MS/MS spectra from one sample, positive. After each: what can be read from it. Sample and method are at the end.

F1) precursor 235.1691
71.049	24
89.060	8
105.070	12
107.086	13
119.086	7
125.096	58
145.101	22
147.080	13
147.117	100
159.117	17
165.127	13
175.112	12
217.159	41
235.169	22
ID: Composition C15H23O2+; not identified further. RT 321 s.
Assigned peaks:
- 235.169 = C15H23O2+ (precursor)
- 217.159 = C15H21O+ (loss of H2O)
- 175.112 = C12H15O+ (loss of C3H8O)
- 165.127 = C11H17O+ (loss of C4H6O)
- 159.117 = C12H15+ (loss of C3H8O2)
- 147.117 = C11H15+ (loss of C4H8O2)
- 147.080 = C10H11O+ (loss of C5H12O)
- 145.101 = C11H13+ (loss of C4H10O2)
- 125.096 = C8H13O+ (loss of C7H10O)
- 119.086 = C9H11+ (loss of C6H12O2)
- 107.086 = C8H11+ (loss of C7H12O2)
- 105.070 = C8H9+ (loss of C7H14O2)
- 71.049 = C4H7O+ (loss of C11H16O)

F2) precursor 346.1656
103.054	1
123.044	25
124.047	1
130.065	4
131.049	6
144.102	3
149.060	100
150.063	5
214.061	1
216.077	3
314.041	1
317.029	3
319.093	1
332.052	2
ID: Composition C19H24NO5+; not identified further. RT 290 s.
Assigned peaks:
- 149.060 = C9H9O2+ (loss of C10H15NO3)
- 131.049 = C9H7O+
- 123.044 = C7H7O2+

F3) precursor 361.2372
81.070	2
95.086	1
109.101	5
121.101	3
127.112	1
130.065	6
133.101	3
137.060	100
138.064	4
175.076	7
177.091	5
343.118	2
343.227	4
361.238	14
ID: Composition C22H33O4+; not identified further. RT 319 s.
Assigned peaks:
- 361.238 = C22H33O4+ (precursor)
- 343.227 = C22H31O3+ (loss of H2O)
- 177.091 = C11H13O2+ (loss of C11H20O2)
- 175.076 = C11H11O2+ (loss of C11H22O2)
- 137.060 = C8H9O2+
- 109.101 = C8H13+

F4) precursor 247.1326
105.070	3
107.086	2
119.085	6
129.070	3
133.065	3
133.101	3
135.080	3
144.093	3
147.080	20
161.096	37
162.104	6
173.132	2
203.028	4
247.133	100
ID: Composition C15H19O3+; not identified further. RT 287 s.
Assigned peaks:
- 247.133 = C15H19O3+ (precursor)
- 173.132 = C13H17+ (loss of C2H2O3)
- 162.104 = C11H14O+•
- 161.096 = C11H13O+ (loss of C4H6O2)
- 147.080 = C10H11O+ (loss of C5H8O2)
- 135.080 = C9H11O+ (loss of C6H8O2)
- 133.101 = C10H13+ (loss of C5H6O3)
- 133.065 = C9H9O+ (loss of C6H10O2)
- 129.070 = C10H9+ (loss of C5H10O3)
- 119.085 = C9H11+ (loss of C6H8O3)
- 107.086 = C8H11+ (loss of C7H8O3)
- 105.070 = C8H9+ (loss of C7H10O3)

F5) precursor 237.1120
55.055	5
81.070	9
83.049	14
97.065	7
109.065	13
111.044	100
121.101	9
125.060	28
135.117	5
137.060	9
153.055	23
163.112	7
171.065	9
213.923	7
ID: Ion formula probably C13H17O4+. RT 290 s.
Assigned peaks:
- 171.065 = C8H11O4+ (loss of C5H6)
- 163.112 = C11H15O+ (loss of C2H2O3)
- 153.055 = C8H9O3+ (loss of C5H8O)
- 137.060 = C8H9O2+ (loss of C5H8O2)
- 135.117 = C10H15+ (loss of C3H2O4)
- 125.060 = C7H9O2+ (loss of C6H8O2)
- 121.101 = C9H13+ (loss of C4H4O4)
- 111.044 = C6H7O2+ (loss of C7H10O2)
- 109.065 = C7H9O+ (loss of C6H8O3)
- 97.065 = C6H9O+ (loss of C7H8O3)
- 83.049 = C5H7O+ (loss of C8H10O3)
- 81.070 = C6H9+ (loss of C7H8O4)
- 55.055 = C4H7+ (loss of C9H10O4)

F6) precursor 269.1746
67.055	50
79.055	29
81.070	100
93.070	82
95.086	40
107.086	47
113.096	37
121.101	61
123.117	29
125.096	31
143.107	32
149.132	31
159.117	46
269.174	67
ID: Composition C15H25O4+; not identified further. RT 314 s.
Assigned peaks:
- 269.174 = C15H25O4+ (precursor)
- 159.117 = C12H15+ (loss of C3H10O4)
- 149.132 = C11H17+ (loss of C4H8O4)
- 143.107 = C8H15O2+ (loss of C7H10O2)
- 125.096 = C8H13O+ (loss of C7H12O3)
- 123.117 = C9H15+ (loss of C6H10O4)
- 121.101 = C9H13+ (loss of C6H12O4)
- 113.096 = C7H13O+ (loss of C8H12O3)
- 107.086 = C8H11+ (loss of C7H14O4)
- 95.086 = C7H11+ (loss of C8H14O4)
- 93.070 = C7H9+ (loss of C8H16O4)
- 81.070 = C6H9+ (loss of C9H16O4)
- 79.055 = C6H7+ (loss of C9H18O4)
- 67.055 = C5H7+

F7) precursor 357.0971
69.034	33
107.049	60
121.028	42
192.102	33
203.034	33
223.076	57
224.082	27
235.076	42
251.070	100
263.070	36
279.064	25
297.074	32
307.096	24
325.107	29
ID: Formula C19H16O7, ion [M+H]+. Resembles Butyrolactone II (COC(=O)C1(Cc2ccc(O)cc2)OC(=O)C(O)=C1c1ccc(O)cc1) but not peak for peak; possibly an isomer. Belongs to Lipids and lipid-like molecules > Fatty Acyls. RT 314 s.
Assigned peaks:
- 279.064 = C17H11O4+ (loss of C2H6O3)
- 263.070 = C17H11O3+ (loss of C2H6O4)
- 251.070 = C16H11O3+ (loss of C3H6O4)
- 235.076 = C16H11O2+ (loss of C3H6O5)
- 224.082 = C15H12O2+•
- 223.076 = C15H11O2+ (loss of C4H6O5)
- 203.034 = C11H7O4+ (loss of C8H10O3)
- 121.028 = C7H5O2+
- 107.049 = C7H7O+

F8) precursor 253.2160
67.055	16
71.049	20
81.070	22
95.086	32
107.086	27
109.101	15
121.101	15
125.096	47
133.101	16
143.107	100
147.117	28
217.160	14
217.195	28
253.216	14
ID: Composition C16H29O2+; not identified further. RT 308 s.
Assigned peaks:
- 253.216 = C16H29O2+ (precursor)
- 217.195 = C16H25+ (loss of 2 H2O)
- 143.107 = C8H15O2+ (loss of C8H14)
- 133.101 = C10H13+ (loss of C6H16O2)
- 125.096 = C8H13O+ (loss of C8H16O)
- 121.101 = C9H13+ (loss of C7H16O2)
- 109.101 = C8H13+ (loss of C8H16O2)
- 107.086 = C8H11+ (loss of C8H18O2)
- 95.086 = C7H11+ (loss of C9H18O2)
- 81.070 = C6H9+ (loss of C10H20O2)
- 71.049 = C4H7O+ (loss of C12H22O)
- 67.055 = C5H7+ (loss of C11H22O2)

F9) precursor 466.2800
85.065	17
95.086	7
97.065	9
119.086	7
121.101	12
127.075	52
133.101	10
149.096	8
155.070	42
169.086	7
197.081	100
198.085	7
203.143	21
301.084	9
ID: Likely formula C25H36O7 ([M+NH4]+, ion C25H40NO7+). Class: Pyrans. RT 297 s.
Assigned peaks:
- 203.143 = C14H19O+
- 197.081 = C10H13O4+
- 169.086 = C9H13O3+
- 155.070 = C8H11O3+
- 149.096 = C10H13O+
- 133.101 = C10H13+
- 127.075 = C7H11O2+
- 121.101 = C9H13+
- 119.086 = C9H11+
- 97.065 = C6H9O+
- 95.086 = C7H11+
- 85.065 = C5H9O+
Candidates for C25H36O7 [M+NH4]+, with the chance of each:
- Methyl penicyrone, COc1c(C)c(C(C)(O)C=C(C)C(OC)C(C)=CC2(C)OC(C)C3(C)OC23)oc(=O)c1C, p=43%
- Methyl isoverrucosidinol, COc1c(C)c(C(C)(O)C(OC)C(C)=CC(C)=CC2(C)OC(C)C3(C)OC23)oc(=O)c1C, p=22%
- none of these, p=35%

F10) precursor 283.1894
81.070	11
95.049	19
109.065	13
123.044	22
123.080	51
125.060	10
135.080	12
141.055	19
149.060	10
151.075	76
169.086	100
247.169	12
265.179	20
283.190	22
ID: Composition C16H27O4+; not identified further. RT 320 s.
Assigned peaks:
- 283.190 = C16H27O4+ (precursor)
- 265.179 = C16H25O3+ (loss of H2O)
- 247.169 = C16H23O2+ (loss of 2 H2O)
- 169.086 = C9H13O3+ (loss of C7H14O)
- 151.075 = C9H11O2+ (loss of C7H16O2)
- 149.060 = C9H9O2+ (loss of C7H18O2)
- 141.055 = C7H9O3+ (loss of C9H18O)
- 135.080 = C9H11O+ (loss of C7H16O3)
- 125.060 = C7H9O2+ (loss of C9H18O2)
- 123.080 = C8H11O+ (loss of C8H16O3)
- 123.044 = C7H7O2+ (loss of C9H20O2)
- 109.065 = C7H9O+ (loss of C9H18O3)
- 95.049 = C6H7O+ (loss of C10H20O3)
- 81.070 = C6H9+

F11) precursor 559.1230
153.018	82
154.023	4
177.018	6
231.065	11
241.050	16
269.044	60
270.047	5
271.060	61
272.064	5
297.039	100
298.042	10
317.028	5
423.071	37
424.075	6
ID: Neutral formula C30H22O11 ([M+H]+); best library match Garcinia biflavonoid 1, SMILES C1(c2ccc(O)cc2)Oc2cc(O)cc(O)c2C(=O)C1c1c(O)cc(O)c2c1OC(c1ccc(O)cc1)C(O)C2=O. Ambiguous: O=C1CC(c2ccc(O)cc2)Oc2c1c(O)cc(O)c2C1C(=O)c2c(O)cc(O)cc2OC1c1ccc(O)c(O)c1 fits too. (Phenylpropanoids and polyketides / Flavonoids). RT 307 s.
Assigned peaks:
- 423.071 = C22H15O9+ (loss of C8H8O2)
- 317.028 = C15H9O8+
- 297.039 = C16H9O6+
- 271.060 = C15H11O5+
- 269.044 = C15H9O5+
- 241.050 = C14H9O4+
- 231.065 = C13H11O4+
- 177.018 = C9H5O4+
- 153.018 = C7H5O4+

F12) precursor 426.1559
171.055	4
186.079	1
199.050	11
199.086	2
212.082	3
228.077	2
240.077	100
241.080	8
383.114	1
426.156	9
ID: Likely formula C24H19N5O3 ([M+H]+, ion C24H20N5O3+). Class: Diazanaphthalenes. RT 320 s.
Assigned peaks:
- 426.156 = C24H20N5O3+ (precursor)
- 240.077 = C13H10N3O2+ (loss of C11H10N2O)
- 199.050 = C11H7N2O2+
Candidates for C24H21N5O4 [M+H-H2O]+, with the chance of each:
- Cottoquinazoline F, CC1NC2N(C1=O)c1ccccc1C21CC2C(=O)N(C)C(O1)c1nc3ccccc3c(=O)n12, p=7%
- Fumiquinazoline, CC1NC2N(C1=O)c1ccccc1C21CC2C(=O)NC(C)(O1)c1nc3ccccc3c(=O)n12, p=3%
- none of these, p=90%

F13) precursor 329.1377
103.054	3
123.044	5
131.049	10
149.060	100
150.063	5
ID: Composition C19H21O5+; not identified further. Another ion of the same compound would help confirm this. RT 291 s.
Assigned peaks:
- 149.060 = C9H9O2+ (loss of C10H12O3)
- 131.049 = C9H7O+ (loss of C10H14O4)
- 123.044 = C7H7O2+

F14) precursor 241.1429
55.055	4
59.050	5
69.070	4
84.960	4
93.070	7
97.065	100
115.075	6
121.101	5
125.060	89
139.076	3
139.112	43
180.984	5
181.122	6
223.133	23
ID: Composition C13H21O4+; not identified further. RT 301 s.
Assigned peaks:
- 223.133 = C13H19O3+ (loss of H2O)
- 181.122 = C11H17O2+ (loss of C2H4O2)
- 139.112 = C9H15O+ (loss of C4H6O3)
- 125.060 = C7H9O2+ (loss of C6H12O2)
- 121.101 = C9H13+ (loss of C4H8O4)
- 115.075 = C6H11O2+ (loss of C7H10O2)
- 97.065 = C6H9O+ (loss of C7H12O3)
- 93.070 = C7H9+ (loss of C6H12O4)
- 59.050 = C3H7O+ (loss of C10H14O3)

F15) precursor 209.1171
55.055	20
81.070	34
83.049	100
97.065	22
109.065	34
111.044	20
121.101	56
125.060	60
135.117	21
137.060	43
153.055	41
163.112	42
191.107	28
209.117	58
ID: Composition C12H17O3+; not identified further. RT 300 s.
Assigned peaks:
- 209.117 = C12H17O3+ (precursor)
- 191.107 = C12H15O2+ (loss of H2O)
- 163.112 = C11H15O+ (loss of CH2O2)
- 153.055 = C8H9O3+ (loss of C4H8)
- 137.060 = C8H9O2+ (loss of C4H8O)
- 135.117 = C10H15+ (loss of C2H2O3)
- 125.060 = C7H9O2+ (loss of C5H8O)
- 121.101 = C9H13+ (loss of C3H4O3)
- 111.044 = C6H7O2+ (loss of C6H10O)
- 109.065 = C7H9O+ (loss of C5H8O2)
- 97.065 = C6H9O+ (loss of C6H8O2)
- 83.049 = C5H7O+ (loss of C7H10O2)
- 81.070 = C6H9+ (loss of C6H8O3)
- 55.055 = C4H7+ (loss of C8H10O3)

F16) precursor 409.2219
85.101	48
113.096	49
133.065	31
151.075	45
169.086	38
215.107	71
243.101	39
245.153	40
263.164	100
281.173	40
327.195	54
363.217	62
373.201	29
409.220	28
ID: Likely formula C22H32O7 ([M+H]+, ion C22H33O7+). RT 307 s.
Assigned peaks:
- 409.220 = C22H33O7+ (precursor)
- 373.201 = C22H29O5+ (loss of 2 H2O)
- 363.217 = C21H31O5+ (loss of CH2O2)
- 327.195 = C21H27O3+ (loss of CH6O4)
- 281.173 = C16H25O4+ (loss of C6H8O3)
- 263.164 = C16H23O3+ (loss of C6H10O4)
- 245.153 = C16H21O2+ (loss of C6H12O5)
- 215.107 = C14H15O2+ (loss of C8H18O5)
- 169.086 = C9H13O3+
- 151.075 = C9H11O2+
- 133.065 = C9H9O+
- 113.096 = C7H13O+
- 85.101 = C6H13+
Candidates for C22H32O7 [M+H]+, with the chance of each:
- Trichodermatide A, CCCCCCC1OC23CCC(O)C4(O)OC5=C(C(=O)C(O)CC5)C(CC1O2)C34, p=41%
- none of these, p=59%

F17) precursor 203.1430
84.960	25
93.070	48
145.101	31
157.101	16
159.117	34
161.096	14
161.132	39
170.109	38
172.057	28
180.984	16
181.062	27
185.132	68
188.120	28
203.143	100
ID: Composition C14H19O+; not identified further. RT 294 s.
Assigned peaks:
- 203.143 = C14H19O+ (precursor)
- 188.120 = C13H16O+•
- 185.132 = C14H17+ (loss of H2O)
- 170.109 = C13H14+•
- 161.132 = C12H17+ (loss of C2H2O)
- 161.096 = C11H13O+ (loss of C3H6)
- 159.117 = C12H15+ (loss of C2H4O)
- 157.101 = C12H13+ (loss of C2H6O)
- 145.101 = C11H13+ (loss of C3H6O)
- 93.070 = C7H9+ (loss of C7H10O)

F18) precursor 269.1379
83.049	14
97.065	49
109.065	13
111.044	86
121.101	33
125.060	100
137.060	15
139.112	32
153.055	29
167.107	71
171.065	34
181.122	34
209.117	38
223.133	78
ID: Composition C14H21O5+; not identified further. RT 297 s.
Assigned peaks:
- 223.133 = C13H19O3+ (loss of CH2O2)
- 209.117 = C12H17O3+ (loss of C2H4O2)
- 181.122 = C11H17O2+ (loss of C3H4O3)
- 171.065 = C8H11O4+ (loss of C6H10O)
- 167.107 = C10H15O2+ (loss of C4H6O3)
- 153.055 = C8H9O3+ (loss of C6H12O2)
- 139.112 = C9H15O+ (loss of C5H6O4)
- 137.060 = C8H9O2+ (loss of C6H12O3)
- 125.060 = C7H9O2+ (loss of C7H12O3)
- 121.101 = C9H13+ (loss of C5H8O5)
- 111.044 = C6H7O2+ (loss of C8H14O3)
- 109.065 = C7H9O+ (loss of C7H12O4)
- 97.065 = C6H9O+ (loss of C8H12O4)
- 83.049 = C5H7O+ (loss of C9H14O4)

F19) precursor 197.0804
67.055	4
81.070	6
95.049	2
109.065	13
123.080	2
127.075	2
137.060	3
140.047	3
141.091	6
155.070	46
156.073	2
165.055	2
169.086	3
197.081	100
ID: Composition C10H13O4+; not identified further. Class: Organooxygen compounds. Possibly formed in the source. RT 304 s.
Assigned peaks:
- 197.081 = C10H13O4+ (precursor)
- 169.086 = C9H13O3+ (loss of CO)
- 165.055 = C9H9O3+ (loss of CH4O)
- 155.070 = C8H11O3+ (loss of C2H2O)
- 141.091 = C8H13O2+ (loss of C2O2)
- 137.060 = C8H9O2+ (loss of C2H4O2)
- 127.075 = C7H11O2+ (loss of C3H2O2)
- 109.065 = C7H9O+ (loss of C3H4O3)
- 95.049 = C6H7O+ (loss of C4H6O3)
- 81.070 = C6H9+ (loss of C4H4O4)
- 67.055 = C5H7+ (loss of C5H6O4)

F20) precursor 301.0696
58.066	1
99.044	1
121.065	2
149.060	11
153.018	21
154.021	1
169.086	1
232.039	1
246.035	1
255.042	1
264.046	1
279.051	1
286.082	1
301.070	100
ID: Composition C16H13O6+; not identified further. RT 303 s.
Assigned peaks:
- 301.070 = C16H13O6+ (precursor)
- 153.018 = C7H5O4+ (loss of C9H8O2)
- 149.060 = C9H9O2+ (loss of C7H4O4)
- 121.065 = C8H9O+ (loss of C8H4O5)
- 99.044 = C5H7O2+

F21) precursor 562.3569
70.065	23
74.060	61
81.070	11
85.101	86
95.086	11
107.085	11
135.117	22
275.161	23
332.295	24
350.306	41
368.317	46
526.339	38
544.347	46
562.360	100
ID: Composition C28H52NO10+; not identified further. Class: Carboxylic acids and derivatives. RT 308 s.
Assigned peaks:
- 562.360 = C28H52NO10+ (precursor)
- 544.347 = C28H50NO9+ (loss of H2O)
- 526.339 = C28H48NO8+ (loss of 2 H2O)
- 368.317 = C22H42NO3+ (loss of C6H10O7)
- 350.306 = C22H40NO2+
- 332.295 = C22H38NO+
- 135.117 = C10H15+
- 107.085 = C8H11+
- 95.086 = C7H11+
- 85.101 = C6H13+
- 81.070 = C6H9+
- 74.060 = C3H8NO+
- 70.065 = C4H8N+
Candidates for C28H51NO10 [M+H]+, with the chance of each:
- CCCCC(C)C(=O)C(CC(C)CC(O)CCCCCC(O)C(O)C(C)N)OC(=O)CC(CC(=O)O)C(=O)O, p=8%
- CCCCC(C)C(=O)C(CC(C)CC(O)CCCCC(O)CC(O)C(C)N)OC(=O)CC(CC(=O)O)C(=O)O (in silico), p=4%
- CCCCC(C)C(=O)C(CC(C)CCCCCCC(O)C(O)C(O)C(C)N)OC(=O)CC(CC(=O)O)C(=O)O (in silico), p=3%
- none of these, p=85%

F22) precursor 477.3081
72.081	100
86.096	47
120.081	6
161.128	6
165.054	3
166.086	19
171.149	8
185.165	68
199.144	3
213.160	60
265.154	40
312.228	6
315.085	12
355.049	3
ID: Likely formula C25H40N4O5 ([M+H]+, ion C25H41N4O5+). Class: Polypeptides. RT 319 s.
Assigned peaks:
- 312.228 = C16H30N3O3+ (loss of C9H11NO2)
- 265.154 = C14H21N2O3+
- 213.160 = C11H21N2O2+
- 185.165 = C10H21N2O+
- 171.149 = C9H19N2O+
- 166.086 = C9H12NO2+
- 161.128 = C7H17N2O2+
- 120.081 = C8H10N+
- 86.096 = C5H12N+
- 72.081 = C4H10N+
Candidates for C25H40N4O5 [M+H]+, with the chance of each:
- CCC(C)C(N)C(=O)NC(C(=O)NC(C(=O)NC(Cc1ccccc1)C(=O)O)C(C)C)C(C)C (in silico), p=19%
- CC(C)CC(N)C(=O)NC(C(=O)NC(C(=O)NC(Cc1ccccc1)C(=O)O)C(C)C)C(C)C (in silico), p=3%
- none of these, p=78%

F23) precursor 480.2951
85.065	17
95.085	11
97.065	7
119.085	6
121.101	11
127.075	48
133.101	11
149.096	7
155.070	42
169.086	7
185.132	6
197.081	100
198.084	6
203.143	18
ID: Likely formula C26H38O7 ([M+NH4]+, ion C26H42NO7+). Class: Pyrans. RT 295 s.
Assigned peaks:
- 203.143 = C14H19O+
- 197.081 = C10H13O4+
- 185.132 = C14H17+
- 169.086 = C9H13O3+
- 155.070 = C8H11O3+
- 149.096 = C10H13O+
- 133.101 = C10H13+
- 127.075 = C7H11O2+
- 121.101 = C9H13+
- 119.085 = C9H11+
- 97.065 = C6H9O+
- 95.085 = C7H11+
- 85.065 = C5H9O+
Candidates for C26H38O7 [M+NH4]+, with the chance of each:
- COc1c(C)c(C(C)(O)C=C(C)C(O)C(C)=CC2(C)OC(C)C3(C)C(C)OC23)oc(=O)c1C (in silico), p=11%
- none of these, p=89%

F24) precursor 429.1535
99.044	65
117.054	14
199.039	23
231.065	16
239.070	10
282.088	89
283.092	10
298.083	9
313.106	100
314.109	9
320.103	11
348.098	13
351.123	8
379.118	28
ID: Composition C23H25O8+; not identified further. RT 288 s.
Assigned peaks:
- 379.118 = C22H19O6+ (loss of CH6O2)
- 351.123 = C21H19O5+ (loss of C2H6O3)
- 348.098 = C21H16O5+•
- 320.103 = C20H16O4+•
- 313.106 = C18H17O5+ (loss of C5H8O3)
- 282.088 = C17H14O4+•
- 239.070 = C15H11O3+ (loss of C8H14O5)
- 231.065 = C13H11O4+ (loss of C10H14O4)
- 199.039 = C12H7O3+
- 117.054 = C5H9O3+
- 99.044 = C5H7O2+
Candidates, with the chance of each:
- COC(=O)C1C(c2cc(OC)c(OC)c(OC)c2)c2cc3c(cc2C(O)C1CO)OCO3 as [M+H-H2O]+, p=26%
- COc1cc(C2c3cc4c(cc3C(OC)C3COC(=O)C23)OCO4)cc(OC)c1OC as [M+H]+, p=13%
- COc1cc(C2c3cc4c(cc3C(OC)C3C(=O)OCC23)OCO4)cc(OC)c1OC as [M+H]+, p=8%
- none of these, p=53%

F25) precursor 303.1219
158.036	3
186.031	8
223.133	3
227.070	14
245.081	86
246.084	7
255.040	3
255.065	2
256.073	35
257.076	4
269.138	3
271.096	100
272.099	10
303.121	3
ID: Level 4: C17H18O5 | [M+H]+. RT 309 s.
Assigned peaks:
- 303.121 = C17H19O5+ (precursor)
- 271.096 = C16H15O4+ (loss of CH4O)
- 256.073 = C15H12O4+•
- 245.081 = C14H13O4+ (loss of C3H6O)
- 227.070 = C14H11O3+ (loss of C3H8O2)

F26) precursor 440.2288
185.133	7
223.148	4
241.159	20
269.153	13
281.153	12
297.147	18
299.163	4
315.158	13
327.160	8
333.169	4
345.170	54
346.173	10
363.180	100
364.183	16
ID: Likely formula C22H30O8 ([M+NH4]+, ion C22H34NO8+). Class: Prenol lipids. RT 306 s.
Assigned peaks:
- 363.180 = C20H27O6+ (loss of C2H7NO2)
- 345.170 = C20H25O5+ (loss of C2H9NO3)
- 327.160 = C20H23O4+ (loss of C2H11NO4)
- 315.158 = C19H23O4+ (loss of C3H11NO4)
- 297.147 = C19H21O3+ (loss of C3H13NO5)
- 281.153 = C19H21O2+ (loss of C3H13NO6)
- 241.159 = C17H21O+ (loss of C5H13NO7)
- 223.148 = C17H19+
- 185.133 = C14H17+

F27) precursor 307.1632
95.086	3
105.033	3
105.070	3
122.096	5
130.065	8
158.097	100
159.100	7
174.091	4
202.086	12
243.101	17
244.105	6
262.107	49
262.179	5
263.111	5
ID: Composition C16H23N2O4+; not identified further. RT 321 s.
Assigned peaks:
- 262.107 = C14H16NO4+ (loss of C2H7N)
- 243.101 = C15H15O3+ (loss of CH8N2O)
- 202.086 = C12H12NO2+ (loss of C4H11NO2)
- 174.091 = C11H12NO+ (loss of C5H11NO3)
- 158.097 = C11H12N+ (loss of C5H11NO4)
- 130.065 = C9H8N+ (loss of C7H15NO4)
- 122.096 = C8H12N+ (loss of C8H11NO4)

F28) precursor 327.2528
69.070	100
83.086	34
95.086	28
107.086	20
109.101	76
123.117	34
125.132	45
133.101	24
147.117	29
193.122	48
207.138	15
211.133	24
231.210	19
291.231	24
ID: Composition C19H35O4+; not identified further. RT 317 s.
Assigned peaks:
- 291.231 = C19H31O2+ (loss of 2 H2O)
- 231.210 = C17H27+ (loss of C2H8O4)
- 211.133 = C12H19O3+ (loss of C7H16O)
- 147.117 = C11H15+ (loss of C8H20O4)
- 133.101 = C10H13+ (loss of C9H22O4)
- 125.132 = C9H17+
- 123.117 = C9H15+
- 109.101 = C8H13+
- 107.086 = C8H11+
- 95.086 = C7H11+
- 83.086 = C6H11+
- 69.070 = C5H9+

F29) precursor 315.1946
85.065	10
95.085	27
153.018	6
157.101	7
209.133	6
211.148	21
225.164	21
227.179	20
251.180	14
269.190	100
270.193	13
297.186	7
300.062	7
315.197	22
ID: Composition C20H27O3+; not identified further. RT 298 s.
Assigned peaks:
- 315.197 = C20H27O3+ (precursor)
- 297.186 = C20H25O2+ (loss of H2O)
- 269.190 = C19H25O+ (loss of CH2O2)
- 251.180 = C19H23+ (loss of CH2O2 + H2O)
- 227.179 = C17H23+ (loss of C3H4O3)
- 225.164 = C17H21+ (loss of C3H6O3)
- 211.148 = C16H19+ (loss of C4H8O3)
- 209.133 = C16H17+ (loss of C4H10O3)
- 157.101 = C12H13+ (loss of C8H14O3)
- 95.085 = C7H11+
- 85.065 = C5H9O+

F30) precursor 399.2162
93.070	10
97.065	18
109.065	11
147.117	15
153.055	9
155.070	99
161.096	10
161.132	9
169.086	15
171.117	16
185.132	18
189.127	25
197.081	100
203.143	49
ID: Composition C24H31O5+; not identified further. Class: Fatty Acyls. RT 295 s.
Assigned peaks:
- 203.143 = C14H19O+ (loss of C10H12O4)
- 197.081 = C10H13O4+
- 189.127 = C13H17O+
- 185.132 = C14H17+
- 171.117 = C13H15+
- 169.086 = C9H13O3+
- 161.132 = C12H17+
- 161.096 = C11H13O+
- 155.070 = C8H11O3+
- 153.055 = C8H9O3+
- 147.117 = C11H15+
- 109.065 = C7H9O+
- 97.065 = C6H9O+
- 93.070 = C7H9+
Candidates, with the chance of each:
- Penicyrone B, COc1c(C)c(C(C)(O)C=C(C)C(O)C(C)=CC2(C)OC(C)C3(C)OC23)oc(=O)c1C as [M+H-2H2O]+, p=22%
- Verrucosidin, COc1c(C)c(C2(C)OC2C(C)=CC(C)=CC2(C)OC(C)C3(C)OC23)oc(=O)c1C as [M+H-H2O]+, p=19%
- Verrucosidinol, COc1c(C)c(C(C)(O)C(O)C(C)=CC(C)=CC2(C)OC(C)C3(C)OC23)oc(=O)c1C as [M+H-2H2O]+, p=16%
- none of these, p=43%

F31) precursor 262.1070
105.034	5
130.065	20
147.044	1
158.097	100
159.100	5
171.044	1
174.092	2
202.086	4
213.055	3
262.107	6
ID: Composition C14H16NO4+; not identified further. RT 286 s.
Assigned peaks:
- 262.107 = C14H16NO4+ (precursor)
- 202.086 = C12H12NO2+ (loss of C2H4O2)
- 158.097 = C11H12N+ (loss of C3H4O4)
- 130.065 = C9H8N+ (loss of C5H8O4)
- 105.034 = C7H5O+ (loss of C7H11NO3)

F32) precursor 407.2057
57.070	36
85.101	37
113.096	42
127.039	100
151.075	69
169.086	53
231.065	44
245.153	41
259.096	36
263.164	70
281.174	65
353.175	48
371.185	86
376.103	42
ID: Likely formula C22H30O7 ([M+H]+, ion C22H31O7+). RT 318 s.
Assigned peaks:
- 371.185 = C22H27O5+ (loss of 2 H2O)
- 353.175 = C22H25O4+ (loss of 3 H2O)
- 281.174 = C16H25O4+ (loss of C6H6O3)
- 263.164 = C16H23O3+ (loss of C6H8O4)
- 259.096 = C15H15O4+ (loss of C7H16O3)
- 245.153 = C16H21O2+ (loss of C6H10O5)
- 231.065 = C13H11O4+ (loss of C9H20O3)
- 169.086 = C9H13O3+
- 151.075 = C9H11O2+
- 127.039 = C6H7O3+
- 113.096 = C7H13O+
- 85.101 = C6H13+
- 57.070 = C4H9+
Candidates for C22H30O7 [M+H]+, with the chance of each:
- Trichopsistide B, CCCCCCC1OC23CCC(O)C4(O)Oc5cc(C)oc(=O)c5C(CC1O2)C34, p=17%
- none of these, p=83%

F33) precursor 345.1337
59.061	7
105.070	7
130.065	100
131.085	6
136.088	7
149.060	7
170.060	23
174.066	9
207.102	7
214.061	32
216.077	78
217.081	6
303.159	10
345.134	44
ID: Likely formula C20H16N4O2 ([M+H]+, ion C20H17N4O2+). Class: Diazanaphthalenes. RT 299 s.
Assigned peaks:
- 345.134 = C20H17N4O2+ (precursor)
- 216.077 = C11H10N3O2+ (loss of C9H7N)
- 214.061 = C11H8N3O2+ (loss of C9H9N)
- 174.066 = C9H8N3O+ (loss of C11H9NO)
- 170.060 = C11H8NO+ (loss of C9H9N3O)
- 149.060 = C9H9O2+ (loss of C11H8N4)
- 131.085 = C10H11+
- 130.065 = C9H8N+
- 105.070 = C8H9+
- 59.061 = C2H7N2+
Candidates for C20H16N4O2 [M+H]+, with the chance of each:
- Glyantrypine, O=C1NCc2nc3ccccc3c(=O)n2C1Cc1c[nH]c2ccccc12, p=26%
- O=C1Cn2c(nc3ccccc3c2=O)C(Cc2c[nH]c3ccccc23)N1, p=6%
- O=C1NCc2nc3ccccc3c(=O)n2C1Cc1cc2ccccc2[nH]1, p=4%
- none of these, p=64%

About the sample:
Mass spectrometer: Q-Exactive plus
Dose: concentration level 1
Run type: standard
Material: NIH standard mixture
Method: MS1 resolution 17K, TOP8
Dataset: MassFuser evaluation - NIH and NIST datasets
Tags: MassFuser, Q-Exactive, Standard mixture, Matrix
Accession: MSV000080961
